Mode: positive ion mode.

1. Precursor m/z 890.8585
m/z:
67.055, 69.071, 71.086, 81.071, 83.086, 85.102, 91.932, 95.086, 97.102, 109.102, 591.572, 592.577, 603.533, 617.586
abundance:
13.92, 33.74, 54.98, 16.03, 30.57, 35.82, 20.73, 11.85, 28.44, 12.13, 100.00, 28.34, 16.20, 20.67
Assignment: Best ion formula, uncertain: C57H112NO5+. It comes off at 17.5 min.
Peak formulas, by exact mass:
  67.055 C5H7+
  69.071 C5H9+
  71.086 C5H11+
  81.071 C6H9+
  83.086 C6H11+
  85.102 C6H13+
  95.086 C7H11+
  97.102 C7H13+
  109.102 C8H13+
  591.572 C39H75O3+
  617.586 C41H77O3+

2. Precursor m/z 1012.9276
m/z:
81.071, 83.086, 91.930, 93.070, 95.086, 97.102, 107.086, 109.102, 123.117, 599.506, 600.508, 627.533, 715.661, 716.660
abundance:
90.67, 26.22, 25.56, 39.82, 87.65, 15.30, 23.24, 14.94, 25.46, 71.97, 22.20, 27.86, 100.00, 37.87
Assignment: Ion formula C65H122NO6+; adduct and structure open. Estimated probability 0.99. It comes off at 17.6 min.
Peak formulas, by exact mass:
  81.071 C6H9+
  83.086 C6H11+
  93.070 C7H9+
  95.086 C7H11+
  97.102 C7H13+
  107.086 C8H11+
  109.102 C8H13+
  123.117 C9H15+
  599.506 C39H67O4+
  627.533 C41H71O4+
  715.661 C47H87O4+
  716.660 C46H86NO4+

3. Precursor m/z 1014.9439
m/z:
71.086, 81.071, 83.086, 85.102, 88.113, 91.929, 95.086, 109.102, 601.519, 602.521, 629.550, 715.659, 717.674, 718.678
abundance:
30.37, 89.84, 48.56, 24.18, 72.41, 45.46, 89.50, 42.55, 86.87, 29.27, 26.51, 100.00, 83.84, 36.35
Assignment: Ion formula C65H124NO6+; adduct and structure open. Estimated probability 0.99. It comes off at 17.8 min.
Peak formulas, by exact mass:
  71.086 C5H11+
  81.071 C6H9+
  83.086 C6H11+
  85.102 C6H13+
  95.086 C7H11+
  109.102 C8H13+
  601.519 C39H69O4+
  629.550 C41H73O4+
  715.659 C47H87O4+
  717.674 C47H89O4+

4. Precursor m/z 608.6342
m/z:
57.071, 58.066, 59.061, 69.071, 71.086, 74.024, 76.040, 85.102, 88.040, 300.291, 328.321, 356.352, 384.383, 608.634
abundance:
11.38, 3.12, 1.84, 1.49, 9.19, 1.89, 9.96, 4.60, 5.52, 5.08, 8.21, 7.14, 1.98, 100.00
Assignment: Ion formula C40H82NO2+; adduct and structure open. Estimated probability 0.97. It comes off at 16.9 min.
Peak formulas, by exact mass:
  57.071 C4H9+
  58.066 C3H8N+
  69.071 C5H9+
  71.086 C5H11+
  74.024 C2H4NO2+
  76.040 C2H6NO2+
  85.102 C6H13+
  88.040 C3H6NO2+
  300.291 C18H38NO2+
  328.321 C20H42NO2+
  356.352 C22H46NO2+
  384.383 C24H50NO2+
  608.634 precursor

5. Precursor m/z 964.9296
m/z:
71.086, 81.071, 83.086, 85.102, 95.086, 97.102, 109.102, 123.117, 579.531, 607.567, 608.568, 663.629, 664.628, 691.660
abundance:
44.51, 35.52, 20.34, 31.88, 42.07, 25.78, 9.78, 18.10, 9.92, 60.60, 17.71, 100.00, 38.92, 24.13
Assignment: Ion formula C61H122NO6+; adduct and structure open. Likely class: Glycerolipids. Estimated probability 0.99. It comes off at 18.1 min.
Peak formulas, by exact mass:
  71.086 C5H11+
  81.071 C6H9+
  83.086 C6H11+
  85.102 C6H13+
  95.086 C7H11+
  97.102 C7H13+
  109.102 C8H13+
  123.117 C9H15+
  607.567 C39H75O4+
  663.629 C43H83O4+
  664.628 C42H82NO4+
  691.660 C45H87O4+

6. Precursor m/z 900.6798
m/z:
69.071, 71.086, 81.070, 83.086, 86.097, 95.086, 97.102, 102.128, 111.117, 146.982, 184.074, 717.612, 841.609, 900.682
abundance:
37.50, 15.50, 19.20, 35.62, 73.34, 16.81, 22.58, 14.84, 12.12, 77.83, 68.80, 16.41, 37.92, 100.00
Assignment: [M+Na]+ of PC O-44:5, C52H96NO7P. This ion alone may not settle the call. Estimated probability 0.91. It comes off at 14.4 min.
Peak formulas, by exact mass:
  69.071 C5H9+
  71.086 C5H11+
  81.070 C6H9+
  83.086 C6H11+
  86.097 C5H12N+
  95.086 C7H11+
  97.102 C7H13+
  102.128 C6H16N+
  111.117 C8H15+
  146.982 C2H5NaO4P+
  841.609 C49H87NaO7P+
  900.682 precursor

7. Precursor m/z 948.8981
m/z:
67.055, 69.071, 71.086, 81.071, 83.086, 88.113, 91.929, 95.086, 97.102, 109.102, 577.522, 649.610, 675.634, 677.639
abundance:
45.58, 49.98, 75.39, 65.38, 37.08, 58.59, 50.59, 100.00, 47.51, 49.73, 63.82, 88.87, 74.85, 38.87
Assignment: Ion formula C60H118NO6+; adduct and structure open. Estimated probability 0.94. It comes off at 17.7 min.
Peak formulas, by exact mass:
  67.055 C5H7+
  69.071 C5H9+
  71.086 C5H11+
  81.071 C6H9+
  83.086 C6H11+
  95.086 C7H11+
  97.102 C7H13+
  109.102 C8H13+
  577.522 C37H69O4+
  649.610 C42H81O4+
  675.634 C44H83O4+

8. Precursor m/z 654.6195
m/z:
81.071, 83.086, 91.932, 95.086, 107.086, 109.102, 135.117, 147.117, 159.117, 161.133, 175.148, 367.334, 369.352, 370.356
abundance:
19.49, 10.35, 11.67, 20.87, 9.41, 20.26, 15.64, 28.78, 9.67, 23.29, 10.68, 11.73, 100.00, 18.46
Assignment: [M+NH4]+ of CE 17:1, C44H76O2 (rule-based lipid annotation). It comes off at 17.1 min.
Peak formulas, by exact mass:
  81.071 C6H9+
  83.086 C6H11+
  95.086 C7H11+
  107.086 C8H11+
  109.102 C8H13+
  135.117 C10H15+
  147.117 C11H15+
  159.117 C12H15+
  161.133 C12H17+
  175.148 C13H19+
  367.334 C27H43+
  369.352 C27H45+

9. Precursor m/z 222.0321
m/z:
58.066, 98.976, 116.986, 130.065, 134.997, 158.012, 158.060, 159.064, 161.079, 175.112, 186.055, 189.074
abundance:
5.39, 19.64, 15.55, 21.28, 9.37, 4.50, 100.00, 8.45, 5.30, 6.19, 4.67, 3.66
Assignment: Ion C11H9ClNO2+, likely [M+H]+ of C11H8ClNO2; structure open. Estimated probability 0.93. It comes off at 1.8 min.
Peak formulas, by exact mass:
  130.065 C9H8N+
  158.060 C10H8NO+
  186.055 C11H8NO2+

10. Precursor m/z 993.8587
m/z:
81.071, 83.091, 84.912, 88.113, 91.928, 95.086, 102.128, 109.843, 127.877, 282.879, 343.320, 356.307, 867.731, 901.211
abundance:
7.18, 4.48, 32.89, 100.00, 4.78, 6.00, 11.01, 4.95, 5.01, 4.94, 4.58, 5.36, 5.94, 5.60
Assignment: Ion formula C63H113N2O6+; adduct and structure open. This ion alone may not settle the call. Estimated probability 0.93. It comes off at 16.6 min.
Peak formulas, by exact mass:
  81.071 C6H9+
  88.113 C5H14N+
  95.086 C7H11+
  102.128 C6H16N+
  343.320 C21H43O3+

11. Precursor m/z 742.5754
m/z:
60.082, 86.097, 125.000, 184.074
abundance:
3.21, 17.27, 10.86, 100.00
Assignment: Ion formula C40H82NNaO7P+; adduct and structure open. This ion alone may not settle the call. Estimated probability 0.90. It comes off at 13.4 min.
Peak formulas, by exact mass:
  86.097 C5H12N+

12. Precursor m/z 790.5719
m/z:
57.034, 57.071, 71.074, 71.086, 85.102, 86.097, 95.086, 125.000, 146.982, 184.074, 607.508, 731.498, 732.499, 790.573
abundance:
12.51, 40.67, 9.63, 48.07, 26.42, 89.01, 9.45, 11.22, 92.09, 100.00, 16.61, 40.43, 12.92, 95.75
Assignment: Ion formula C44H82NNaO7P+; adduct and structure open. Likely class: Glycerophospholipids. Estimated probability 0.90. It comes off at 12.8 min.
Peak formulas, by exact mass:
  57.034 C3H5O+
  57.071 C4H9+
  71.086 C5H11+
  85.102 C6H13+
  86.097 C5H12N+
  95.086 C7H11+
  146.982 C2H5NaO4P+
  731.498 C41H73NaO7P+
  790.573 precursor

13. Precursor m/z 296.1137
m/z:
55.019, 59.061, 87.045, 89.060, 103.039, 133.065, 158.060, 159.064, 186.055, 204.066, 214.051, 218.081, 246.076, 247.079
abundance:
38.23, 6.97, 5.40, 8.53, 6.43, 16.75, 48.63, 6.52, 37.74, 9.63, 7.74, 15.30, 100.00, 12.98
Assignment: Ion C14H18NO6+, likely [M+H]+ of C14H17NO6; structure open. Estimated probability 0.95. It comes off at 1.8 min.
Peak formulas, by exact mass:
  55.019 C3H3O+
  87.045 C4H7O2+
  89.060 C4H9O2+
  103.039 C4H7O3+
  133.065 C9H9O+
  158.060 C10H8NO+
  186.055 C11H8NO2+
  204.066 C11H10NO3+
  214.051 C12H8NO3+
  218.081 C12H12NO3+
  246.076 C13H12NO4+

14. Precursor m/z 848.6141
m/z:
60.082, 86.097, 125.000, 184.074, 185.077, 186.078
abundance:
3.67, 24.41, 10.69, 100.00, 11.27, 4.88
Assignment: Ion formula C49H87NO8P+; adduct and structure open. Estimated probability 0.99. It comes off at 13.0 min.
Peak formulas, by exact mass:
  86.097 C5H12N+
  125.000 C2H6O4P+

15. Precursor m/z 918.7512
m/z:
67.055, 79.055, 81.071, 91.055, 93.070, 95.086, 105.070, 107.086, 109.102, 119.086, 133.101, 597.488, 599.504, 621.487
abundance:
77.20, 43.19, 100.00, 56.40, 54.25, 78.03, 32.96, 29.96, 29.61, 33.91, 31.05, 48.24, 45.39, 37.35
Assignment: Ion formula C59H100NO6+; adduct and structure open. Estimated probability 0.99. It comes off at 15.4 min.
Peak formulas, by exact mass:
  67.055 C5H7+
  79.055 C6H7+
  81.071 C6H9+
  91.055 C7H7+
  93.070 C7H9+
  95.086 C7H11+
  105.070 C8H9+
  107.086 C8H11+
  109.102 C8H13+
  119.086 C9H11+
  133.101 C10H13+
  597.488 C39H65O4+
  599.504 C39H67O4+
  621.487 C41H65O4+

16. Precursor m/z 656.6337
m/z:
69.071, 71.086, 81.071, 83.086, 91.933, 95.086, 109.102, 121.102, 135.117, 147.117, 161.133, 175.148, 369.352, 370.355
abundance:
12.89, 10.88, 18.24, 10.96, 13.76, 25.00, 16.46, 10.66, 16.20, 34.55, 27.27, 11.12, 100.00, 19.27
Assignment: Lipid: CE 17:0 (C44H78O2, [M+NH4]+). It comes off at 17.4 min.
Peak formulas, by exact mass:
  69.071 C5H9+
  71.086 C5H11+
  81.071 C6H9+
  83.086 C6H11+
  95.086 C7H11+
  109.102 C8H13+
  121.102 C9H13+
  135.117 C10H15+
  147.117 C11H15+
  161.133 C12H17+
  175.148 C13H19+
  369.352 C27H45+

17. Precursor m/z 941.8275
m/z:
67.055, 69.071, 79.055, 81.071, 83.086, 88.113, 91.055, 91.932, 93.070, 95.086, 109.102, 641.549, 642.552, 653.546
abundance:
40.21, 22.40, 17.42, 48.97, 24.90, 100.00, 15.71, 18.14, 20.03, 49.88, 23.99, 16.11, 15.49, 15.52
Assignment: Ion formula C59H109N2O6+; adduct and structure open. This ion alone may not settle the call. Estimated probability 0.98. It comes off at 16.6 min.
Peak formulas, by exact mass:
  67.055 C5H7+
  69.071 C5H9+
  79.055 C6H7+
  81.071 C6H9+
  83.086 C6H11+
  88.113 C5H14N+
  91.055 C7H7+
  93.070 C7H9+
  95.086 C7H11+
  109.102 C8H13+
  642.552 C41H72NO4+
  653.546 C38H73N2O6+

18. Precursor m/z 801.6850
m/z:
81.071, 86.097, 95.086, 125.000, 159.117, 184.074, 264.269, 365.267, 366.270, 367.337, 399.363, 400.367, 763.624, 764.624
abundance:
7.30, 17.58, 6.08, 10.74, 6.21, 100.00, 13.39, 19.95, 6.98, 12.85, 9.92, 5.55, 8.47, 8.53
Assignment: [M+H]+ of SM 41:1;O2, C46H93N2O6P (rule-based lipid annotation). It comes off at 15.4 min.
Peak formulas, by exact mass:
  81.071 C6H9+
  86.097 C5H12N+
  95.086 C7H11+
  159.117 C12H15+
  264.269 C18H34N+

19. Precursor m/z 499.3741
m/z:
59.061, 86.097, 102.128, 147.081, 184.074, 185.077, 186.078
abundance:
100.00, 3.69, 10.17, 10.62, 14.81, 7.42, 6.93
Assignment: Ion formula C27H51N2O6+; adduct and structure open. This ion alone may not settle the call. Estimated probability 0.95. It comes off at 3.5 min.
Peak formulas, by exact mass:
  59.061 C2H7N2+
  102.128 C6H16N+
  147.081 C10H11O+
  185.077 C4H13N2O6+
  186.078 C8H12NO4+

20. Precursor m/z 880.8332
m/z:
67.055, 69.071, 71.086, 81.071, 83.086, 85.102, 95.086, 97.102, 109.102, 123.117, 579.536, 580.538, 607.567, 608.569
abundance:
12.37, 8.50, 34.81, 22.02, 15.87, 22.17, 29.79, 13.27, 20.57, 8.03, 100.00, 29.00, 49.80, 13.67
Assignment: Ion formula C55H110NO6+; adduct and structure open. Likely class: Glycerolipids. Estimated probability 1.00. It comes off at 17.3 min.
Peak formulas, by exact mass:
  67.055 C5H7+
  69.071 C5H9+
  71.086 C5H11+
  81.071 C6H9+
  83.086 C6H11+
  85.102 C6H13+
  95.086 C7H11+
  97.102 C7H13+
  109.102 C8H13+
  123.117 C9H15+
  579.536 C37H71O4+
  607.567 C39H75O4+

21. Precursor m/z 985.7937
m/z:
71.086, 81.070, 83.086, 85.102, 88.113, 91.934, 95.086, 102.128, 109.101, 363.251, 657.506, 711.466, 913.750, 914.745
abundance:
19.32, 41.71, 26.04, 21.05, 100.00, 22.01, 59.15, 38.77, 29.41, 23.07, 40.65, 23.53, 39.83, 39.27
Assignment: Ion formula C63H105N2O6+; adduct and structure open. This ion alone may not settle the call. Estimated probability 0.97. It comes off at 15.6 min.
Peak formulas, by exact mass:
  71.086 C5H11+
  81.070 C6H9+
  83.086 C6H11+
  85.102 C6H13+
  88.113 C5H14N+
  95.086 C7H11+
  102.128 C6H16N+
  109.101 C8H13+
  913.750 C59H97N2O5+
  914.745 C63H96NO3+

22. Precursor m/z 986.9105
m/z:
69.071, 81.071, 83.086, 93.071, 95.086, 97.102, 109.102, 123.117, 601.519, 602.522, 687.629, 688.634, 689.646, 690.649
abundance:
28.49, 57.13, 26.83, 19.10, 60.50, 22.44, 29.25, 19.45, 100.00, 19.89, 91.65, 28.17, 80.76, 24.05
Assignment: triacylglycerol; TG 60:3; C63H116O6; [M+NH4]+. Only the total of carbons and double bonds is known. It comes off at 17.7 min.
Peak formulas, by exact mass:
  69.071 C5H9+
  81.071 C6H9+
  83.086 C6H11+
  93.071 C7H9+
  95.086 C7H11+
  97.102 C7H13+
  109.102 C8H13+
  123.117 C9H15+
  601.519 C39H69O4+
  687.629 C45H83O4+
  689.646 C45H85O4+

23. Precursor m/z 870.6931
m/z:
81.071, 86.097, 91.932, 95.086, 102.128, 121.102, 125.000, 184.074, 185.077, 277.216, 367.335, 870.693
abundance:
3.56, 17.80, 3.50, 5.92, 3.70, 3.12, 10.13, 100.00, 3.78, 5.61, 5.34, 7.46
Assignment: [M+H]+ of PC 42:2, C50H96NO8P (rule-based lipid annotation). It comes off at 14.6 min.
Peak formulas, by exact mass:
  86.097 C5H12N+
  95.086 C7H11+
  125.000 C2H6O4P+
  277.216 C18H29O2+
  367.335 C27H43+
  870.693 precursor

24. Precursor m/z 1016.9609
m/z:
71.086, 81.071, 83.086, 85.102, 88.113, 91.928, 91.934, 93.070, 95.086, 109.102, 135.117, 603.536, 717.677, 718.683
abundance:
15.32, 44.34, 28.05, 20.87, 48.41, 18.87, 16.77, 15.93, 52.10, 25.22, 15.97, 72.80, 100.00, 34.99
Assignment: Ion formula C65H126NO6+; adduct and structure open. Likely class: Glycerolipids. Estimated probability 0.94. It comes off at 18.1 min.
Peak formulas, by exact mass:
  71.086 C5H11+
  81.071 C6H9+
  83.086 C6H11+
  85.102 C6H13+
  93.070 C7H9+
  95.086 C7H11+
  109.102 C8H13+
  135.117 C10H15+
  603.536 C39H71O4+
  717.677 C47H89O4+

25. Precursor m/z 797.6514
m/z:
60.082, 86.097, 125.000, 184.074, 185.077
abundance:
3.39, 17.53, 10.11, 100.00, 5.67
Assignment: Ion formula C46H90N2O6P+; adduct and structure open. Estimated probability 0.98. It comes off at 13.2 min.
Peak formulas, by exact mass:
  86.097 C5H12N+

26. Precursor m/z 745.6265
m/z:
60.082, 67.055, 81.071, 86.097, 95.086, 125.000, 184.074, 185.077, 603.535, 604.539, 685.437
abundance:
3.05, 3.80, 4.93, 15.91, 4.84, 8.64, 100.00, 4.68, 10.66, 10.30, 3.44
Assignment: [M+H]+ of SM 37:1;O2, C42H85N2O6P. Estimated probability 0.95. It comes off at 13.1 min.
Peak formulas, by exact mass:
  81.071 C6H9+
  86.097 C5H12N+
  95.086 C7H11+

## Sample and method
Organism or sample type: Homo sapiens
Mass spectrometer: Q-Exactive
Preparation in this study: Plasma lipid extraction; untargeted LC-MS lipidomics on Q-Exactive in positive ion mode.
Material: plasma
Clinical group: normal control
Method: positive mode LC-MS, Q-Exactive
Project: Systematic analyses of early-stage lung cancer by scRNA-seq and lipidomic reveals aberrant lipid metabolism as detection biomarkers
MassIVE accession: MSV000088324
